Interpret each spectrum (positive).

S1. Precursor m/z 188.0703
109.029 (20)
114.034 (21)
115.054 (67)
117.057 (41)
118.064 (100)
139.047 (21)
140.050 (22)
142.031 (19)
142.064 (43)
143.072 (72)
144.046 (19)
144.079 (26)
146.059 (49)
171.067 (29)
Composition C11H10NO2+; not identified further. Elutes at 0.8 min.
Assigned peaks: 171.067 C11H9NO+• | 146.059 C9H8NO+ loss of C2H2O | 143.072 C10H9N+• | 142.064 C10H8N+ loss of CH2O2 | 140.050 C10H6N+ loss of CH4O2 | 118.064 C8H8N+ loss of C3H2O2 | 117.057 C8H7N+• | 115.054 C9H7+ loss of C2H3NO2 | 109.029 C6H5O2+ loss of C5H5N

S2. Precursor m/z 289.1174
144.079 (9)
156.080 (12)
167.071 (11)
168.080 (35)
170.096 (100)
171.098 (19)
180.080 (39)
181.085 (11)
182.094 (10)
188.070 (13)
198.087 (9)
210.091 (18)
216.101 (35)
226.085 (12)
Likely formula C15H16N2O4 ([M+H]+, ion C15H17N2O4+). Elutes at 2.8 min.
Assigned peaks: 216.101 C13H14NO2+ loss of C2H3NO2 | 210.091 C14H12NO+ loss of CH5NO3 | 188.070 C11H10NO2+ | 182.094 C10H14O3+• | 180.080 C13H10N+ | 170.096 C12H12N+ | 168.080 C12H10N+ | 156.080 C11H10N+
Chance of each structure for C15H16N2O4 [M+H]+: O=C(O)CCC1NC(C(=O)O)Cc2c1[nH]c1ccccc21 (49%) | O=C(O)CCC1(C(=O)O)NCCc2c1[nH]c1ccccc21 (9%) | other (42%)

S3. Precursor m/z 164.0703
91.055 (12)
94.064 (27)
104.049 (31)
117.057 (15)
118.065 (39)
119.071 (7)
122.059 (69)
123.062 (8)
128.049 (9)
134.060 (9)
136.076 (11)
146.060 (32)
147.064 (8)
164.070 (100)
Likely formula C9H9NO2 ([M+H]+, ion C9H10NO2+). Elutes at 3.2 min.
Assigned peaks: 164.070 C9H10NO2+ precursor | 146.060 C9H8NO+ loss of H2O | 136.076 C8H10NO+ loss of CO | 134.060 C8H8NO+ loss of CH2O | 128.049 C9H6N+ loss of 2 H2O | 122.059 C7H8NO+ loss of C2H2O | 118.065 C8H8N+ loss of CH2O2 | 117.057 C8H7N+• | 104.049 C7H6N+ loss of C2H4O2 | 94.064 C6H8N+ loss of C3H2O2
Chance of each structure for C9H9NO2 [M+H]+: O=C1CCc2cccc(O)c2N1 (25%) | 5-hydroxy-3,4-dihydro-2(1h)-quinolinone, O=C1CCc2c(O)cccc2N1 (11%) | O=C1CCc2cc(O)ccc2N1 (6%) | other (58%)

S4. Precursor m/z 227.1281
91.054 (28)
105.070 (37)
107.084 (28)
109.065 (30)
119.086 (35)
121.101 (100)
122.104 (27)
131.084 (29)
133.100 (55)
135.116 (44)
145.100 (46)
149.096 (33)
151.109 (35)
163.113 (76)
Composition C12H19O4+; not identified further. Elutes at 3.5 min.
Assigned peaks: 149.096 C10H13O+ loss of C2H6O3 | 145.100 C11H13+ loss of CH6O4 | 135.116 C10H15+ loss of C2H4O4 | 133.100 C10H13+ loss of C2H6O4 | 121.101 C9H13+ | 119.086 C9H11+ | 109.065 C7H9O+ | 105.070 C8H9+ | 91.054 C7H7+

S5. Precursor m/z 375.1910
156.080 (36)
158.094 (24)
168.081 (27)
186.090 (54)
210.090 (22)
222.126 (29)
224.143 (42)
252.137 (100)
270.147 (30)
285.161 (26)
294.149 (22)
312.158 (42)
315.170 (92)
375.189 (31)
Level 4: C20H26N2O5 | [M+H]+. Elutes at 3.5 min.
Assigned peaks: 375.189 C20H27N2O5+ precursor | 315.170 C18H23N2O3+ loss of C2H4O2 | 312.158 C19H22NO3+ loss of CH5NO2 | 294.149 C19H20NO2+ loss of CH7NO3 | 252.137 C17H18NO+ | 224.143 C16H18N+ | 186.090 C12H12NO+ | 168.081 C12H10N+ | 156.080 C11H10N+

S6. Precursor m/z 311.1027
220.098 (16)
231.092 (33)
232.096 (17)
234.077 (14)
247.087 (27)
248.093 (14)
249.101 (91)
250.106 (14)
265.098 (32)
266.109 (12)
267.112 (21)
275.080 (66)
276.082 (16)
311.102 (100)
Likely formula C17H14N2O4 ([M+H]+, ion C17H15N2O4+). Elutes at 3.7 min.
Assigned peaks: 311.102 C17H15N2O4+ precursor | 267.112 C16H15N2O2+ loss of CO2 | 265.098 C16H13N2O2+ loss of CH2O2 | 249.101 C16H13N2O+ loss of CH2O3 | 247.087 C16H11N2O+ loss of CH2O2 + H2O | 234.077 C15H10N2O+• | 231.092 C16H11N2+ loss of CH4O4 | 220.098 C15H12N2+•

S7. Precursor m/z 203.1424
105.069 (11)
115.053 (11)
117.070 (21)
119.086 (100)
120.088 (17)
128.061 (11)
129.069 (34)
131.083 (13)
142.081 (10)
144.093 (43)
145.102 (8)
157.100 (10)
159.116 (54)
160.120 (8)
Composition C14H19O+; not identified further. Elutes at 3.9 min.
Assigned peaks: 159.116 C12H15+ loss of C2H4O | 157.100 C12H13+ loss of C2H6O | 145.102 C11H13+ loss of C3H6O | 144.093 C11H12+• | 129.069 C10H9+ loss of C4H10O | 128.061 C10H8+• | 119.086 C9H11+ loss of C5H8O | 117.070 C9H9+ loss of C5H10O | 115.053 C9H7+ loss of C5H12O

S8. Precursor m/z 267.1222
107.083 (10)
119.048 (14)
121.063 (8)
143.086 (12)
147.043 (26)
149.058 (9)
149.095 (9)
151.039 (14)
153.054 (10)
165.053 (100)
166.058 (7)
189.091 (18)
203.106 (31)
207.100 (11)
Composition C14H19O5+; not identified further. Elutes at 4.9 min.
Assigned peaks: 207.100 C12H15O3+ loss of C2H4O2 | 203.106 C13H15O2+ loss of CH2O2 + H2O | 189.091 C12H13O2+ loss of C2H6O3 | 165.053 C9H9O3+ | 153.054 C8H9O3+ | 151.039 C8H7O3+ | 149.095 C10H13O+ | 149.058 C9H9O2+ | 147.043 C9H7O2+ | 143.086 C11H11+ | 119.048 C8H7O+

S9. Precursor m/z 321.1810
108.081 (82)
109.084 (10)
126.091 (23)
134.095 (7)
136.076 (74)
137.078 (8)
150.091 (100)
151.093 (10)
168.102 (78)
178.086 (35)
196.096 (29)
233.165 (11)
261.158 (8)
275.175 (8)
Composition C17H25N2O4+; not identified further. Elutes at 5.0 min.
Assigned peaks: 275.175 C16H23N2O2+ loss of CH2O2 | 233.165 C14H21N2O+ loss of C3H4O3 | 196.096 C10H14NO3+ | 178.086 C10H12NO2+ | 168.102 C9H14NO2+ | 150.091 C9H12NO+ | 136.076 C8H10NO+ | 134.095 C9H12N+ | 126.091 C7H12NO+ | 108.081 C7H10N+

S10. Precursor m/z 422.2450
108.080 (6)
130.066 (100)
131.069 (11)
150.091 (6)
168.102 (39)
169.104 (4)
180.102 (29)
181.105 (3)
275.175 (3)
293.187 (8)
Likely formula C25H31N3O3 ([M+H]+, ion C25H32N3O3+). Elutes at 7.0 min.
Assigned peaks: 180.102 C10H14NO2+ | 168.102 C9H14NO2+ | 150.091 C9H12NO+ | 130.066 C9H8N+ | 108.080 C7H10N+

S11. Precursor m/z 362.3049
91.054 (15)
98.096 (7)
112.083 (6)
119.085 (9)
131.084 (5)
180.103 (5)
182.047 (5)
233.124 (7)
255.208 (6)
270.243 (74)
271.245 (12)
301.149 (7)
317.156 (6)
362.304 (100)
Composition C23H40NO2+; not identified further. Elutes at 7.1 min.
Assigned peaks: 362.304 C23H40NO2+ precursor | 270.243 C16H32NO2+ loss of C7H8 | 119.085 C9H11+ | 98.096 C6H12N+ | 91.054 C7H7+

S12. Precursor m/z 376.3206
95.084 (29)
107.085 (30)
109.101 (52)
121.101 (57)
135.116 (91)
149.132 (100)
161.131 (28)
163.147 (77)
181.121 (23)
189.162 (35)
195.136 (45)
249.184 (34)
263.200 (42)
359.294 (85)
Composition C24H42NO2+; not identified further. Class: Steroids and steroid derivatives. Elutes at 7.2 min.
Assigned peaks: 359.294 C24H39O2+ loss of NH3 | 263.200 C17H27O2+ | 249.184 C16H25O2+ | 181.121 C11H17O2+ | 163.147 C12H19+ | 161.131 C12H17+ | 149.132 C11H17+ | 135.116 C10H15+ | 121.101 C9H13+ | 109.101 C8H13+ | 107.085 C8H11+ | 95.084 C7H11+

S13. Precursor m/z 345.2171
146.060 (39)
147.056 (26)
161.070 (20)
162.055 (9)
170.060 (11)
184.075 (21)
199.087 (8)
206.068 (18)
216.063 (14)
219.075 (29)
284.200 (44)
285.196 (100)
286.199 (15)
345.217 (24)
Likely formula C20H28N2O3 ([M+H]+, ion C20H29N2O3+). Elutes at 7.2 min.
Assigned peaks: 345.217 C20H29N2O3+ precursor | 285.196 C18H25N2O+ loss of C2H4O2 | 284.200 C19H26NO+ loss of CH3NO2 | 206.068 C10H10N2O3+• | 184.075 C12H10NO+ | 170.060 C11H8NO+ | 162.055 C9H8NO2+ | 161.070 C9H9N2O+ | 147.056 C8H7N2O+ | 146.060 C9H8NO+

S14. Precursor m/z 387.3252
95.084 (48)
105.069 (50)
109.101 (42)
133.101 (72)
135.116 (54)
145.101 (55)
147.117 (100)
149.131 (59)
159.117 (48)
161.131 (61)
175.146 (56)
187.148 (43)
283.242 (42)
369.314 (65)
Composition C26H43O2+; not identified further. Class: Steroids and steroid derivatives. Elutes at 8.0 min.
Assigned peaks: 369.314 C26H41O+ loss of H2O | 283.242 C21H31+ | 187.148 C14H19+ | 159.117 C12H15+ | 149.131 C11H17+ | 147.117 C11H15+ | 145.101 C11H13+ | 135.116 C10H15+ | 133.101 C10H13+ | 109.101 C8H13+ | 105.069 C8H9+

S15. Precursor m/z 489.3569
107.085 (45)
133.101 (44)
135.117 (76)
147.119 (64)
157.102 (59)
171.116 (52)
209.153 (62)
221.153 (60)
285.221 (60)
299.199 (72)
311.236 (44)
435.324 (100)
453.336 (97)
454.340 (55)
Composition C30H49O5+; not identified further. Elutes at 8.1 min.
Assigned peaks: 453.336 C30H45O3+ loss of 2 H2O | 435.324 C30H43O2+ loss of 3 H2O | 311.236 C22H31O+ | 299.199 C20H27O2+ | 285.221 C20H29O+ | 221.153 C14H21O2+ | 209.153 C13H21O2+ | 171.116 C13H15+ | 157.102 C12H13+ | 135.117 C10H15+ | 133.101 C10H13+ | 107.085 C8H11+

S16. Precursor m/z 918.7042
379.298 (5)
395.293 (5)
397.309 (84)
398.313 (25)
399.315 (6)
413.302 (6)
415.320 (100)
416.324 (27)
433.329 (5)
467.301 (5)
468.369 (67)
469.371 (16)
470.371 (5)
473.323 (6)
Composition C54H96NO10+; not identified further. This ion alone may not settle the call. Elutes at 8.5 min.
Assigned peaks: 468.369 C27H50NO5+ | 433.329 C27H45O4+ | 415.320 C27H43O3+ | 397.309 C27H41O2+ | 395.293 C27H39O2+ | 379.298 C27H39O+

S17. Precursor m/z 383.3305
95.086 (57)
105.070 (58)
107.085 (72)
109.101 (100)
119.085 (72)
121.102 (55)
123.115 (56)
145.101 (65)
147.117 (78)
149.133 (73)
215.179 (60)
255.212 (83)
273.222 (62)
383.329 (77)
Composition C27H43O+; not identified further. Elutes at 8.5 min.
Assigned peaks: 383.329 C27H43O+ precursor | 273.222 C19H29O+ | 215.179 C16H23+ | 147.117 C11H15+ | 145.101 C11H13+ | 119.085 C9H11+ | 109.101 C8H13+ | 107.085 C8H11+ | 105.070 C8H9+ | 95.086 C7H11+
Chance of each structure for C27H46O3 [M+H-2H2O]+: Dihydroxycholesterol, CC(CCCC(C)C1CCC2C3CC=C4CC(O)CCC4(C)C3CCC12C)C(O)O (6%) | CC(CCCC(C)C1CCC2C3CC=C4CC(O)CCC4(C)C3CCC12C)COO (4%) | other (90%)

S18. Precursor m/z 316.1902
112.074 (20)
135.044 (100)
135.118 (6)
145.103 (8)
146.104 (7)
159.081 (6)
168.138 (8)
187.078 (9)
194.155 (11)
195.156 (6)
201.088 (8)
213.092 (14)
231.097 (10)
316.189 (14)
Composition C19H26NO3+; not identified further. Elutes at 8.6 min.
Assigned peaks: 316.189 C19H26NO3+ precursor | 168.138 C10H18NO+ | 159.081 C11H11O+ | 135.044 C8H7O2+

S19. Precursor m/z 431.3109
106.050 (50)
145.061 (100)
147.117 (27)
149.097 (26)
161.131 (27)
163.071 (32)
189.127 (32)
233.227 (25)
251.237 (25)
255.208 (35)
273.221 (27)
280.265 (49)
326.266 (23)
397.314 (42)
Likely formula C22H42N2O6 ([M+H]+, ion C22H43N2O6+). Class: Carboxylic acids and derivatives. Elutes at 9.3 min.
Assigned peaks: 273.221 C19H29O+ | 251.237 C17H31O+ | 233.227 C17H29+ | 189.127 C13H17O+ | 163.071 C5H11N2O4+ | 147.117 C11H15+ | 145.061 C5H9N2O3+ | 106.050 C3H8NO3+
Chance of each structure for C22H42N2O6 [M+H]+: N-3-hydroxy-13-methyl-hexadecanoyl glycyl-serine, CC(C)CCCCCCCCCCCC(O)CC(=O)NCC(=O)NC(CO)C(=O)O (30%) | CCCC(C)CCCCCCCCCC(O)CC(=O)NCC(=O)NC(CO)C(=O)O (4%) | CCCCCCCCCCCCCCC(O)CC(=O)NCC(=O)NC(CO)C(=O)O (in silico) (3%) | other (63%)

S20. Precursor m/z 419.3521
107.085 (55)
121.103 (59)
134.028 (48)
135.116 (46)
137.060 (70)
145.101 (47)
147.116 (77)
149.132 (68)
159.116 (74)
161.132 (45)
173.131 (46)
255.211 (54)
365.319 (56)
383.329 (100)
Composition C27H47O3+; not identified further. Elutes at 9.7 min.
Assigned peaks: 383.329 C27H43O+ loss of 2 H2O | 365.319 C27H41+ loss of 3 H2O | 173.131 C13H17+ | 161.132 C12H17+ | 159.116 C12H15+ | 149.132 C11H17+ | 147.116 C11H15+ | 145.101 C11H13+ | 135.116 C10H15+ | 107.085 C8H11+

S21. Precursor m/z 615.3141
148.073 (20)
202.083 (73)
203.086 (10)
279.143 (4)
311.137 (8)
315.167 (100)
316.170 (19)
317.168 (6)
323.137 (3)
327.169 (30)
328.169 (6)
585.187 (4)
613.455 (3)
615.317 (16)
Likely formula C33H44N4O6 ([M+Na]+, ion C33H44N4NaO6+). Class: Tetrapyrroles and derivatives. Elutes at 9.7 min.
Assigned peaks: 615.317 C33H44N4NaO6+ precursor | 328.169 C23H22NO+ | 327.169 C19H23N2O3+ | 317.168 C12H26N2NaO6+ | 315.167 C16H24N2NaO3+ | 311.137 C16H20N2NaO3+ | 202.083 C10H13NNaO2+ | 148.073 C7H11NNaO+
Chance of each structure for C33H44N4O6 [M+Na]+: C=CC1=C(C)C(Cc2[nH]c(CC3=C(CCC(=O)O)C(C)C(=CC4NC(=O)C(C)C4CC)N3)c(CCC(=O)O)c2C)NC1=O (14%) | other (86%)

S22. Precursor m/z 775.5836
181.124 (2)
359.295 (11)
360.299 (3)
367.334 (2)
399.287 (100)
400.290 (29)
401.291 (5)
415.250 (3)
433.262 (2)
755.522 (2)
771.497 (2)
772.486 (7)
Composition C48H80NaO6+; not identified further. Class: Steroids and steroid derivatives. Elutes at 10.0 min.
Assigned peaks: 399.287 C24H40NaO3+ | 359.295 C24H39O2+

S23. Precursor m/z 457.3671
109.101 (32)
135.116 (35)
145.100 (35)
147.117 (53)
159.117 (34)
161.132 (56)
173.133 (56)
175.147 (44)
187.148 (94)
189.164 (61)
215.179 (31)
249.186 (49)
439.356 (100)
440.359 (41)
Composition C30H49O3+; not identified further. Class: Steroids and steroid derivatives. Elutes at 10.1 min.
Assigned peaks: 439.356 C30H47O2+ loss of H2O | 215.179 C16H23+ | 189.164 C14H21+ | 187.148 C14H19+ | 175.147 C13H19+ | 173.133 C13H17+ | 161.132 C12H17+ | 159.117 C12H15+ | 147.117 C11H15+ | 145.100 C11H13+ | 135.116 C10H15+ | 109.101 C8H13+

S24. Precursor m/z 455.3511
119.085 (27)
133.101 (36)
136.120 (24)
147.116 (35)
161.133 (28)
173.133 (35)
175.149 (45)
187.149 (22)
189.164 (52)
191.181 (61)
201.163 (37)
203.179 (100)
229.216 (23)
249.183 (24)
Composition C30H47O3+; not identified further. Class: Prenol lipids. Elutes at 11.2 min.
Assigned peaks: 229.216 C14H29O2+ | 203.179 C15H23+ | 201.163 C15H21+ | 189.164 C14H21+ | 173.133 C13H17+ | 161.133 C12H17+ | 147.116 C11H15+ | 133.101 C10H13+ | 119.085 C9H11+
Chance of each structure for C30H46O3 [M+H]+: 3-Hydroxy-11-ursen-28,13-olide, CC1CCC23CCC4(C)C5(C)CCC6C(C)(C)C(O)CCC6(C)C5C=CC4(OC2=O)C3C1C (21%) | Abruslactone A, CC12CC(OC1=O)C1(C)CCC3(C)C(=CCC4C5(C)CCC(O)C(C)(C)C5CCC43C)C1C2 (10%) | other (69%)

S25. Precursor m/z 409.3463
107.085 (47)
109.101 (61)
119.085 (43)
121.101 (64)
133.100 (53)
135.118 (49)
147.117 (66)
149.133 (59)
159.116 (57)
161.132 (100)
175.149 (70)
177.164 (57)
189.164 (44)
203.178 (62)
Composition C29H45O+; not identified further. Elutes at 12.1 min.
Assigned peaks: 203.178 C15H23+ | 189.164 C14H21+ | 177.164 C13H21+ | 161.132 C12H17+ | 159.116 C12H15+ | 149.133 C11H17+ | 147.117 C11H15+ | 133.100 C10H13+ | 121.101 C9H13+ | 119.085 C9H11+ | 109.101 C8H13+ | 107.085 C8H11+

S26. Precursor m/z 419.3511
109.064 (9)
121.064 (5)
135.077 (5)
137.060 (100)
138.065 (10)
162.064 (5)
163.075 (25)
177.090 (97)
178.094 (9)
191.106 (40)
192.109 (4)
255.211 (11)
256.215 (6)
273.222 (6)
Likely formula C27H46O3 ([M+H]+, ion C27H47O3+). Elutes at 12.5 min.
Assigned peaks: 191.106 C12H15O2+ | 177.090 C11H13O2+ | 163.075 C10H11O2+ | 137.060 C8H9O2+ | 121.064 C8H9O+ | 109.064 C7H9O+
Chance of each structure for C27H46O3 [M+H]+: Cc1cc(O)cc2c1OC(C)(CCCC(C)CCCC(C)CCCC(C)CO)CC2 (49%) | other (51%)

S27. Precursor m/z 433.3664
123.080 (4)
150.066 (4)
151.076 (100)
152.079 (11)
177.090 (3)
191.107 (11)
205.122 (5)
Likely formula C28H48O3 ([M+H]+, ion C28H49O3+). Class: Prenol lipids. Elutes at 12.9 min.
Assigned peaks: 205.122 C13H17O2+ | 191.107 C12H15O2+ | 151.076 C9H11O2+ | 123.080 C8H11O+
Chance of each structure for C28H48O3 [M+H]+: 13'-Hydroxy-gamma-tocopherol, Cc1c(O)cc2c(c1C)OC(C)(CCCC(C)CCCC(C)CCCC(C)CO)CC2 (30%) | Cc1cc(O)c(C)c2c1OC(C)(CCCC(C)CCCC(C)CCCC(C)CO)CC2 (in silico) (4%) | other (66%)

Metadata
Listed for the study as a whole: Homo sapiens, Rattus norvegicus
MS platform: maXis
Preparation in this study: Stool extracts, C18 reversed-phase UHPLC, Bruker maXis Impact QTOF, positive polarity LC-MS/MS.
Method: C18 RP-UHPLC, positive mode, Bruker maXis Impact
Material: stool
Study: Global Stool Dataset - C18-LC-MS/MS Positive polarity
